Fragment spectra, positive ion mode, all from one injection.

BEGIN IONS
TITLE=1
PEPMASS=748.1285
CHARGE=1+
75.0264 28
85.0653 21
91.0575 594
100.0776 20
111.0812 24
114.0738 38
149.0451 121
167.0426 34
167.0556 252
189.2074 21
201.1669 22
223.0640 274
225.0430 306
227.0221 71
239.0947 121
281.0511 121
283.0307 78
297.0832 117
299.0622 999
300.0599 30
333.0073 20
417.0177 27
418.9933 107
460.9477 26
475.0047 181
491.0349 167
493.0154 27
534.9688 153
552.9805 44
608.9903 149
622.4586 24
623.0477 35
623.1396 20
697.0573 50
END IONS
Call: Not annotated. Retention 704 s.

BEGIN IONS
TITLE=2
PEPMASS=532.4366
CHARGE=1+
81.0700 103 C6H9+
85.0650 311 C5H9O+
93.0700 686 C7H9+
95.0857 120 C7H11+
99.0441 131 C5H7O2+
105.0698 156 C8H9+
107.0856 196 C8H11+
109.0649 140 C7H9O+
109.1013 80 C8H13+
111.0805 359 C7H11O+
112.0758 109
113.0596 81 C6H9O2+
119.0856 73 C9H11+
123.0806 238
123.1169 118 C9H15+
125.0962 485 C8H13O+
133.1013 851
135.0806 97
139.0753 89 C8H11O2+
145.1012 89 C11H13+
147.1168 132 C11H15+
149.0961 85
151.1119 712 C10H15O+
157.1016 133 C12H13+
169.1225 999 C10H17O2+
173.1322 107 C13H17+
175.1120 239 C12H15O+
191.1420 101
193.1221 95 C12H17O2+
197.1322 107 C15H17+
215.1435 207 C15H19O+
232.1698 97 C15H22NO+
233.1540 425 C15H21O2+
250.1802 85 C15H24NO2+
251.1644 836 C15H23O3+
270.2065 69 C15H28NO3+
END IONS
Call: Ion formula C33H58NO4+; adduct and structure open. Confidence 0.97. Retention 705 s.

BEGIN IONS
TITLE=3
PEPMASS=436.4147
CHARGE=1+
81.0701 83 C6H9+
89.0598 27
95.0856 146 C7H11+
97.1013 22
109.1013 21
112.1123 26
140.1069 65 C8H14NO+
154.1228 51 C9H16NO+
154.1591 70 C10H20N+
172.1335 207 C9H18NO2+
172.1697 999 C10H22NO+
436.4162 98 C28H54NO2+ (precursor)
END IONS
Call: Ion formula C28H54NO2+; adduct and structure open. Confidence 0.97. Retention 722 s.

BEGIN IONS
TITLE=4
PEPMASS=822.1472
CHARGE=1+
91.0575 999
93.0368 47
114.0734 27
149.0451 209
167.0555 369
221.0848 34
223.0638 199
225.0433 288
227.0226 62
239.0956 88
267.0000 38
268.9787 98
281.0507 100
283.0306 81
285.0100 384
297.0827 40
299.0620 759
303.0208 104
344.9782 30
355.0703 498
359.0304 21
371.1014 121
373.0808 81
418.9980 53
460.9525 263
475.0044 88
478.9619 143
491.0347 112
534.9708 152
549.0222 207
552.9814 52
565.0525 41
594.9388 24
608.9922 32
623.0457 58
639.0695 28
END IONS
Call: Unknown. Retention 729 s.

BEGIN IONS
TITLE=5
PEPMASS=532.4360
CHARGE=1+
81.0700 105 C6H9+
85.0650 130 C5H9O+
93.0700 242 C7H9+
95.0491 93 C6H7O+
95.0855 190 C7H11+
99.0441 999 C5H7O2+
105.0700 142 C8H9+
107.0856 401 C8H11+
109.0650 125 C7H9O+
111.0804 98 C7H11O+
121.0647 158 C8H9O+
123.0804 113
125.0962 114 C8H13O+
133.1012 232
135.0807 179
135.1169 171 C10H15+
147.1168 472 C11H15+
151.1117 203 C10H15O+
157.1014 225 C12H13+
165.1276 904 C11H17O+
169.1224 140 C10H17O2+
173.1327 149 C13H17+
174.1282 130 C12H16N+
175.1123 265 C12H15O+
183.1384 122 C11H19O2+
197.1326 151 C15H17+
215.1434 536 C15H19O+
232.1701 856 C15H22NO+
233.1535 653 C15H21O2+
250.1803 751 C15H24NO2+
251.1640 280 C15H23O3+
268.1920 261
282.2792 108 C18H36NO+
432.3816 95
500.4071 130
514.4236 113
END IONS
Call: Likely formula C33H57NO4 ([M+H]+, ion C33H58NO4+). Confidence 0.86. Retention 733 s.

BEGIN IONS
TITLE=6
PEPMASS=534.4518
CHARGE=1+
81.0701 123 C6H9+
85.0649 498 C5H9O+
93.0699 97 C7H9+
95.0856 213 C7H11+
105.0699 193 C8H9+
107.0856 427 C8H11+
109.0650 41 C7H9O+
109.1013 78 C8H13+
111.0805 89 C7H11O+
113.0598 267 C6H9O2+
119.0857 189 C9H11+
121.1013 172
123.0805 46
125.0963 50 C8H13O+
131.0858 72 C10H11+
133.1012 127
137.0962 73 C9H13O+
143.0855 144 C11H11+
147.1167 69 C11H15+
149.1325 52 C11H17+
157.1014 164 C12H13+
159.1170 393 C12H15+
161.1326 145 C12H17+
163.1482 46 C12H19+
173.1326 178 C13H17+
175.1481 77 C13H19+
177.1275 106 C12H17O+
179.1068 51 C11H15O2+
179.1430 88 C12H19O+
189.1643 72 C14H21+
191.1432 282 C13H19O+
199.1482 550 C15H19+
209.1538 898 C13H21O2+
217.1590 719 C15H21O+
235.1695 999 C15H23O2+
253.1801 555 C15H25O3+
END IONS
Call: Ion formula C33H60NO4+; adduct and structure open. Confidence 0.97. Retention 741 s.

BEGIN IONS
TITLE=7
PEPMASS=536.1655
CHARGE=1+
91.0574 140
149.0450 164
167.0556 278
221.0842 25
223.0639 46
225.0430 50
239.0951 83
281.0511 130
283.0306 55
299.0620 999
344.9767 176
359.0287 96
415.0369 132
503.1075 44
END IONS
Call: No annotation. Retention 741 s.

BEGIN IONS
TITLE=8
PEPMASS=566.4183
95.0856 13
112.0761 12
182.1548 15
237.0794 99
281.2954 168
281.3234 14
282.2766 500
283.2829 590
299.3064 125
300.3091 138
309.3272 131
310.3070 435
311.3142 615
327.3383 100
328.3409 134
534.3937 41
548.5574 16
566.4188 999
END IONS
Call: No annotation. Retention 746 s.

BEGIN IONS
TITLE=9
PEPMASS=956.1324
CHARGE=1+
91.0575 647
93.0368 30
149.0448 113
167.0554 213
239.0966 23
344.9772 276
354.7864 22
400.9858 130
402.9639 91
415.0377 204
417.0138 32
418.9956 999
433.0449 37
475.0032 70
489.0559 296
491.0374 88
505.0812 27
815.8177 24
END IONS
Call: Not annotated. Retention 750 s.

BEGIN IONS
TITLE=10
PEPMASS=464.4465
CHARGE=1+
81.0702 32
83.0857 33
95.0856 51 C7H11+
109.1016 44 C8H13+
182.1907 100 C12H24N+
200.1642 26
200.2011 999 C12H26NO+
464.4479 138 C30H58NO2+ (precursor)
END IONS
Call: Ion formula C30H58NO2+; adduct and structure open. Confidence 1.00. Retention 756 s.

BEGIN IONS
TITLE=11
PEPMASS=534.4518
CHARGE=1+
89.0597 75
93.0702 35
105.0705 49 C8H9+
109.1012 104 C8H13+
111.1166 38
111.9954 38
112.0757 457 C6H10NO+
119.0854 95 C9H11+
126.0916 102 C7H12NO+
147.0812 41 C10H11O+
159.1170 54 C12H15+
161.1335 42 C12H17+
164.1428 49 C11H18N+
175.1125 47 C12H15O+
175.1491 73 C13H19+
185.1329 63 C14H17+
193.1577 64
203.1433 154 C14H19O+
220.1710 60
221.1537 411 C14H21O2+
238.1803 999 C14H24NO2+
253.1796 450 C15H25O3+
270.2064 149 C15H28NO3+
298.2794 47
357.1474 57
461.1495 41
502.4248 334 C32H56NO3+
513.7662 40
534.4464 152 C33H60NO4+ (precursor)
END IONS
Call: Ion formula C33H60NO4+; adduct and structure open. Confidence 0.98. Retention 763 s.

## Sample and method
Source given for the study: environmental samples
Instrument: Q Exactive
Study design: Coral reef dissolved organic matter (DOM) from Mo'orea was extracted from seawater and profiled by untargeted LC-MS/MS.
Material: seawater DOM (PPL extract)
Method: Q Exactive LC-MS/MS, PPL extract
Setting: coral reef, Mo'orea
Dataset: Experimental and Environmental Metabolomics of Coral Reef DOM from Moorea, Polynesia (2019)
